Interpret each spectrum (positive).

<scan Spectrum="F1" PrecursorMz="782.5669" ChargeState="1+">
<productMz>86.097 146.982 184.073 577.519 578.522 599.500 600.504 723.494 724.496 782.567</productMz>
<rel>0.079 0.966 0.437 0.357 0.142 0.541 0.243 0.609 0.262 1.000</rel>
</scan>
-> Ion C42H82NNaO8P+, likely [M+Na]+ of C42H82NO8P; structure open. Class: Glycerophospholipids. Estimated probability 0.96. tR 9.3 min.
Annotated peaks: 86.097: C5H12N+; 146.982: C2H5NaO4P+; 599.500: C37H68NaO4+; 723.494: C39H73NaO8P+ (loss of C3H9N); 782.567: C42H82NNaO8P+ (precursor)

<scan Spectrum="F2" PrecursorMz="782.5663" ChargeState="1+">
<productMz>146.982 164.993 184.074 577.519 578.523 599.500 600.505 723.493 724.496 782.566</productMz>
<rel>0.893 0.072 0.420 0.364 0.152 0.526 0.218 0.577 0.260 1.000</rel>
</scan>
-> Ion C42H82NNaO8P+, likely [M+Na]+ of C42H82NO8P; structure open. Class: Glycerophospholipids. Estimated probability 0.96. tR 9.3 min.
Annotated peaks: 146.982: C2H5NaO4P+; 164.993: C2H7NaO5P+; 599.500: C37H68NaO4+; 723.493: C39H73NaO8P+ (loss of C3H9N); 782.566: C42H82NNaO8P+ (precursor)

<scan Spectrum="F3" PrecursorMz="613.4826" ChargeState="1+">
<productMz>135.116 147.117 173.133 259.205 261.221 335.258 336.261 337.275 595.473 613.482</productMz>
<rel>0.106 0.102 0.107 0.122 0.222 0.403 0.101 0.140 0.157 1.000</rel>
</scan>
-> Ion C39H65O5+, likely [M+H]+ of C39H64O5; structure open. Class: Glycerolipids. Estimated probability 0.95. tR 9.6 min.
Annotated peaks: 135.116: C10H15+; 147.117: C11H15+; 173.133: C13H17+; 259.205: C18H27O+; 261.221: C18H29O+; 335.258: C21H35O3+; 337.275: C21H37O3+; 595.473: C39H63O4+ (loss of H2O); 613.482: C39H65O5+ (precursor)

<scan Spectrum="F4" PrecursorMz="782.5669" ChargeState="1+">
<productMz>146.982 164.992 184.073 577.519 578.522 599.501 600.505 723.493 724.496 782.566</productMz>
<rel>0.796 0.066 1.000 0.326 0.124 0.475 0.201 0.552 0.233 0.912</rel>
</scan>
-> Composition C42H82NNaO8P+; not identified further. Class: Glycerophospholipids. Estimated probability 1.00. tR 9.8 min.
Annotated peaks: 146.982: C2H5NaO4P+; 164.992: C2H7NaO5P+; 599.501: C37H68NaO4+; 723.493: C39H73NaO8P+ (loss of C3H9N); 782.566: C42H82NNaO8P+ (precursor)

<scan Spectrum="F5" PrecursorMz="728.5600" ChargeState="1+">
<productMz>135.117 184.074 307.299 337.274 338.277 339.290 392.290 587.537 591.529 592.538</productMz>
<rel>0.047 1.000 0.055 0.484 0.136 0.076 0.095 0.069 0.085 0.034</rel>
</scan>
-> Composition C41H79NO7P+; not identified further. Class: Glycerophospholipids. Estimated probability 1.00. tR 9.9 min.
Annotated peaks: 135.117: C10H15+; 184.074: C5H15NO4P+; 307.299: C21H39O+; 337.274: C21H37O3+; 339.290: C21H39O3+

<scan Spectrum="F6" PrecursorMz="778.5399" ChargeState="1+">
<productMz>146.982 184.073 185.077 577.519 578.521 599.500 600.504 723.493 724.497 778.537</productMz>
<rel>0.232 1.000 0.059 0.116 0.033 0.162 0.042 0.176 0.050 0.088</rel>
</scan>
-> [M+H]+ of PC 36:6, C44H76NO8P. Estimated probability 0.94. tR 9.9 min.
Annotated peaks: 184.073: C5H15NO4P+; 577.519: C37H69O4+; 723.493: C41H72O8P+ (loss of C3H5N); 778.537: C44H77NO8P+ (precursor)

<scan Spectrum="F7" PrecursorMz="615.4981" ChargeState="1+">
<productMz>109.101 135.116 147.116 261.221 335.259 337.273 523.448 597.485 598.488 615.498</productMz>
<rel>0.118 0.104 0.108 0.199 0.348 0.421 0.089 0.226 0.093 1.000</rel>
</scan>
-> Ion formula probably C39H67O5+. tR 9.9 min.
Annotated peaks: 109.101: C8H13+; 135.116: C10H15+; 147.116: C11H15+; 261.221: C18H29O+; 335.259: C21H35O3+; 337.273: C21H37O3+; 615.498: C39H67O5+ (precursor)

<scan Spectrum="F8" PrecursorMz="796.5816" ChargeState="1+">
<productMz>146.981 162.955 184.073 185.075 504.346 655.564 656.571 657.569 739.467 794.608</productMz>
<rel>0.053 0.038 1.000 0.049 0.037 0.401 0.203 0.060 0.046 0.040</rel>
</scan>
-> Composition C45H83NO8P+; not identified further. Class: Glycerophospholipids. Estimated probability 1.00. tR 10.1 min.
Annotated peaks: 184.073: C5H15NO4P+; 655.564: C43H75O4+

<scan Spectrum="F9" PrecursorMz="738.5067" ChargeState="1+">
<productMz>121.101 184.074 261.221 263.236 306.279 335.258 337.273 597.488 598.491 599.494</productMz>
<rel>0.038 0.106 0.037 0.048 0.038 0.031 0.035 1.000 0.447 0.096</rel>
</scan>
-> Composition C41H73NO8P+; not identified further. Class: Glycerophospholipids. Estimated probability 1.00. tR 10.1 min.
Annotated peaks: 184.074: C5H15NO4P+; 263.236: C18H31O+; 597.488: C39H65O4+

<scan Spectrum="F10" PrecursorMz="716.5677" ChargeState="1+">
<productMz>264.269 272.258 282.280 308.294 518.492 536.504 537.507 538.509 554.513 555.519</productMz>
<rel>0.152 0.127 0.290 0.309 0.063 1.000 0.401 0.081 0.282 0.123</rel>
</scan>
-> Ion C40H78NO9+, likely [M+H]+ of C40H77NO9; structure open. Class: Sphingolipids. Estimated probability 0.98. tR 10.1 min.
Annotated peaks: 264.269: C18H34N+; 272.258: C16H34NO2+; 282.280: C18H36NO+; 308.294: C20H38NO+; 518.492: C34H64NO2+; 536.504: C34H66NO3+; 554.513: C34H68NO4+

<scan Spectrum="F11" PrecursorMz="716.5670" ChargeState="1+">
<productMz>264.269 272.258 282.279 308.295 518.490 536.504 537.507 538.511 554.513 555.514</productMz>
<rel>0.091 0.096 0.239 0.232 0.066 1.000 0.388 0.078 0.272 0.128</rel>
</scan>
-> Ion C40H78NO9+, likely [M+H]+ of C40H77NO9; structure open. Class: Sphingolipids. Estimated probability 0.98. tR 10.1 min.
Annotated peaks: 264.269: C18H34N+; 272.258: C16H34NO2+; 282.279: C18H36NO+; 308.295: C20H38NO+; 536.504: C34H66NO3+; 554.513: C34H68NO4+

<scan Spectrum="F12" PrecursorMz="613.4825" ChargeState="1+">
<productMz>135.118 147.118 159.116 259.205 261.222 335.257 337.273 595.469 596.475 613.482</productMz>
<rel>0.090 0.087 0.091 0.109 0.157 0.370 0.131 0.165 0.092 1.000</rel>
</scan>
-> Ion C39H65O5+, likely [M+H]+ of C39H64O5; structure open. Class: Glycerolipids. Estimated probability 0.93. tR 10.2 min.
Annotated peaks: 135.118: C10H15+; 159.116: C12H15+; 261.222: C18H29O+; 335.257: C21H35O3+; 337.273: C21H37O3+; 613.482: C39H65O5+ (precursor)

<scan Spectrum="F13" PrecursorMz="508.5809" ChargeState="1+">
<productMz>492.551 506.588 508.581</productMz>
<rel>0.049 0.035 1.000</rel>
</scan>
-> Composition C35H74N+; not identified further. Estimated probability 0.94. tR 10.4 min.
Annotated peaks: 492.551: C34H70N+ (loss of CH4); 508.581: C35H74N+ (precursor)

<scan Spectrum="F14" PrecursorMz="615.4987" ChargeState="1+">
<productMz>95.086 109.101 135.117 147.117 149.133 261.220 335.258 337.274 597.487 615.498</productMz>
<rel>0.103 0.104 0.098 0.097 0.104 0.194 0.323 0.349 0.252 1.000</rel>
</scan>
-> Ion formula probably C39H67O5+. tR 10.5 min.
Annotated peaks: 95.086: C7H11+; 109.101: C8H13+; 135.117: C10H15+; 147.117: C11H15+; 149.133: C11H17+; 261.220: C18H29O+; 335.258: C21H35O3+; 337.274: C21H37O3+; 597.487: C39H65O4+ (loss of H2O); 615.498: C39H67O5+ (precursor)

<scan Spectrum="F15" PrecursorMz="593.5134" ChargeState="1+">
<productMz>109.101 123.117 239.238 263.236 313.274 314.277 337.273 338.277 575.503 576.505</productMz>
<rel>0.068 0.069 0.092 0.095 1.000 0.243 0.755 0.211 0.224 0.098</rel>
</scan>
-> Ion C37H69O5+, likely [M+H]+ of C37H68O5; structure open. Class: Glycerolipids. Estimated probability 1.00. tR 10.6 min.
Annotated peaks: 109.101: C8H13+; 123.117: C9H15+; 239.238: C16H31O+; 313.274: C19H37O3+; 337.273: C21H37O3+; 575.503: C37H67O4+ (loss of H2O)

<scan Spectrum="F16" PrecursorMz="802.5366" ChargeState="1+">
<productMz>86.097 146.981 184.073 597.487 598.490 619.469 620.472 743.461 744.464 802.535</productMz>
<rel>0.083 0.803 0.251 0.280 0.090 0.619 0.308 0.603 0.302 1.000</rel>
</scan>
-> [M+Na]+ of PC 36:5, C44H78NO8P. Estimated probability 0.97. tR 10.8 min.
Annotated peaks: 86.097: C5H12N+; 146.981: C2H5NaO4P+; 743.461: C41H69NaO8P+ (loss of C3H9N); 802.535: C44H78NNaO8P+ (precursor)

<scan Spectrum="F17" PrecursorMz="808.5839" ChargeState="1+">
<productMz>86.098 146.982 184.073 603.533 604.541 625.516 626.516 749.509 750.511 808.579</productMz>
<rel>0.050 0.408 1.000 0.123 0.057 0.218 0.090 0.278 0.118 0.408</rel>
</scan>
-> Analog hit: PC 36:1 | [M+Na]+ | delta -2.0157 | -H2. Formula C44H84NO8P, [M+Na]+. The formula is firmer than the structure. tR 10.9 min.
Annotated peaks: 146.982: C2H5NaO4P+; 749.509: C41H75NaO8P+ (loss of C3H9N); 808.579: C44H84NNaO8P+ (precursor)

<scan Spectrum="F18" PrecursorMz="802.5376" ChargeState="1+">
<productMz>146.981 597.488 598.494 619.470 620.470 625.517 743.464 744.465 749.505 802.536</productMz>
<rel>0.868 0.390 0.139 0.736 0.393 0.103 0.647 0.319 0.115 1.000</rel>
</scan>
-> [M+Na]+ of PC 36:5, C44H78NO8P. Estimated probability 0.97. tR 11.3 min.
Annotated peaks: 146.981: C2H5NaO4P+; 743.464: C41H69NaO8P+ (loss of C3H9N); 802.536: C44H78NNaO8P+ (precursor)

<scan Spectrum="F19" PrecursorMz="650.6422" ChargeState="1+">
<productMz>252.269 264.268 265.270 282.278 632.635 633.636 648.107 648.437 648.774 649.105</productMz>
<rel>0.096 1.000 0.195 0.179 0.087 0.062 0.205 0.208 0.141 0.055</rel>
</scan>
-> ceramide; Cer 18:1;O2/24:0; C42H83NO3; [M+H]+. tR 11.3 min.
Annotated peaks: 252.269: C17H34N+; 264.268: C18H34N+; 632.635: C42H82NO2+ (loss of H2O)

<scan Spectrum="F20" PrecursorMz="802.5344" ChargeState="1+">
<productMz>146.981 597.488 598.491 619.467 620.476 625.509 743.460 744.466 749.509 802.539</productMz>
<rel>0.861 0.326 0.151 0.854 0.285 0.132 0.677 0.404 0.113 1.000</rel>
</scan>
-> [M+Na]+ of PC 36:5, C44H78NO8P. Estimated probability 0.96. tR 11.4 min.
Annotated peaks: 146.981: C2H5NaO4P+; 620.476: C35H68NNaO4P+; 743.460: C41H69NaO8P+ (loss of C3H9N); 802.539: C44H78NNaO8P+ (precursor)

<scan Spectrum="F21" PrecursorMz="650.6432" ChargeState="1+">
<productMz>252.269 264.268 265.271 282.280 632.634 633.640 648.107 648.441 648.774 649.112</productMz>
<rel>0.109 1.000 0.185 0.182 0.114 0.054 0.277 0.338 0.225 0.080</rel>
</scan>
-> [M+H]+ of Cer 18:1;O2/24:0, C42H83NO3 (rule-based lipid annotation). tR 11.4 min.
Annotated peaks: 252.269: C17H34N+; 264.268: C18H34N+; 282.280: C18H36NO+; 632.634: C42H82NO2+ (loss of H2O)

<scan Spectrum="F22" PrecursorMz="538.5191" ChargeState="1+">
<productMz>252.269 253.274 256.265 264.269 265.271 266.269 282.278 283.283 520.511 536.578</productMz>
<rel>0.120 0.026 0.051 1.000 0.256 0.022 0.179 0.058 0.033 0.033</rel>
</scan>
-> Level 3: Cer 18:1;O2/16:0 | C34H67NO3 | [M+H]+. tR 11.4 min.
Annotated peaks: 252.269: C17H34N+; 256.265: C16H34NO+; 264.269: C18H34N+; 282.278: C18H36NO+

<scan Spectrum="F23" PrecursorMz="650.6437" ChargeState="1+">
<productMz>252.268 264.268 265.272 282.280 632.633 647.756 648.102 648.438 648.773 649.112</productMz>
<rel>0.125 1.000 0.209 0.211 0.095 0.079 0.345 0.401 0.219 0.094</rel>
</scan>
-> Fragments are those of a ceramide. Mass fits Cer 18:1;O2/24:0, C42H83NO3, as [M+H]+. tR 11.5 min.
Annotated peaks: 252.268: C17H34N+; 264.268: C18H34N+; 282.280: C18H36NO+; 632.633: C42H82NO2+ (loss of H2O)

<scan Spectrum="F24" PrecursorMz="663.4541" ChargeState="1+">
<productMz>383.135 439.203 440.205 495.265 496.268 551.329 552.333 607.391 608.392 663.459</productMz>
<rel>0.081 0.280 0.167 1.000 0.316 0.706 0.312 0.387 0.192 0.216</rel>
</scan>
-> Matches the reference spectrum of Tris(2,4-di-tert-butylphenyl)phosphate. Formula C42H63O4P, ion [M+H]+, structure c1cc(OP(=O)(Oc2ccc(C(C)(C)C)cc2C(C)(C)C)Oc2ccc(C(C)(C)C)cc2C(C)(C)C)c(C(C)(C)C)cc1C(C)(C)C. (Organic phosphoric acids and derivatives). tR 11.8 min.
Annotated peaks: 439.203: C26H32O4P+; 495.265: C30H40O4P+; 551.329: C34H48O4P+; 607.391: C38H56O4P+ (loss of C4H8); 663.459: C42H64O4P+ (precursor)

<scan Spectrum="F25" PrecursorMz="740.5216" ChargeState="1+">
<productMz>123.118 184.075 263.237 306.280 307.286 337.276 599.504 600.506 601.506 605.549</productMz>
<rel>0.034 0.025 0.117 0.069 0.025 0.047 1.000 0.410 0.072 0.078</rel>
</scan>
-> Lipid: PE 36:4 (C41H74NO8P, [M+H]+). tR 13.2 min.
Annotated peaks: 263.237: C18H31O+; 306.280: C20H36NO+; 599.504: C39H67O4+; 605.549: C39H73O4+

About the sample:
Source given for the study: food metagenome
Acquired on: maXis
Preparation in this study: Standard ethanol extraction of food; C18 reversed-phase UHPLC, Bruker maXis Impact, positive polarity LC-MS/MS.
Food item: fava bean from veggie dish
Material: food
Method: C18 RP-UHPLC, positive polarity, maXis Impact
Extract: ethanol
Data set: GFOP - Food - Plate9 complex
Tags: Global FoodOmics, GFOP, food, complex, metabolome, microbiome
MassIVE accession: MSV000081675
